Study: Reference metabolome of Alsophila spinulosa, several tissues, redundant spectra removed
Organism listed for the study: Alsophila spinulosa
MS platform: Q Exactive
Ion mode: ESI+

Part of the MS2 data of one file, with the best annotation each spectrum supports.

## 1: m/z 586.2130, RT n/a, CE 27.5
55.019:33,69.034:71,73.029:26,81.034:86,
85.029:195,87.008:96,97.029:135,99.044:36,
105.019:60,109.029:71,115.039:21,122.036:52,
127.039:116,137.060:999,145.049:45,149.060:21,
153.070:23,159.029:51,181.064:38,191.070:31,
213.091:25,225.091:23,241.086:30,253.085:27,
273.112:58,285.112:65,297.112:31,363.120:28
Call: Likely formula C26H32O14 ([M+NH4]+, ion C26H36NO14+).
Assigned peaks: 285.112: C17H17O4+; 273.112: C16H17O4+; 159.029: C6H7O5+; 145.049: C6H9O4+; 137.060: C8H9O2+; 127.039: C6H7O3+; 109.029: C6H5O2+; 105.019: C3H5O4+; 97.029: C5H5O2+; 87.008: C3H3O3+; 85.029: C4H5O2+; 81.034: C5H5O+; 69.034: C4H5O+

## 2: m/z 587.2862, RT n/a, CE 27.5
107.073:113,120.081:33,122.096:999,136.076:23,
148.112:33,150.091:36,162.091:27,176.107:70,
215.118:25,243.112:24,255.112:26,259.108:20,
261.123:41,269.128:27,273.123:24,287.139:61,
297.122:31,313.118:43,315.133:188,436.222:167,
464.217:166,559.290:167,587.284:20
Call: Likely formula C33H38N4O6 ([M+H]+, ion C33H39N4O6+). Likely class: Tetrapyrroles and derivatives.
Assigned peaks: 587.284: C33H39N4O6+ precursor; 559.290: C32H39N4O5+ (loss of CO); 464.217: C26H30N3O5+ (loss of C7H9NO); 436.222: C25H30N3O4+ (loss of C8H9NO2); 315.133: C17H19N2O4+; 313.118: C17H17N2O4+; 287.139: C16H19N2O3+; 261.123: C14H17N2O3+; 176.107: C11H14NO+; 122.096: C8H12N+; 107.073: C7H9N+•

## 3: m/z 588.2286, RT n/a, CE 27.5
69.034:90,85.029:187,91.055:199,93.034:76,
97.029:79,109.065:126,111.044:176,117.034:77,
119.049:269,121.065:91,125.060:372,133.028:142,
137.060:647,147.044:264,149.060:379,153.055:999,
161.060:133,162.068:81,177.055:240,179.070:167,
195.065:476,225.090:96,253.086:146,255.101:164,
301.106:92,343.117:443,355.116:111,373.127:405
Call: Likely formula C26H34O14 ([M+NH4]+, ion C26H38NO14+).
Assigned peaks: 255.101: C16H15O3+; 253.086: C16H13O3+; 225.090: C15H13O2+; 195.065: C10H11O4+; 179.070: C10H11O3+; 177.055: C10H9O3+; 161.060: C10H9O2+; 153.055: C8H9O3+; 149.060: C9H9O2+; 147.044: C9H7O2+; 137.060: C8H9O2+; 133.028: C8H5O2+; 125.060: C7H9O2+; 121.065: C8H9O+; 119.049: C8H7O+; 117.034: C8H5O+; 111.044: C6H7O2+; 109.065: C7H9O+; 97.029: C5H5O2+; 93.034: C6H5O+; 91.055: C7H7+; 85.029: C4H5O2+; 69.034: C4H5O+
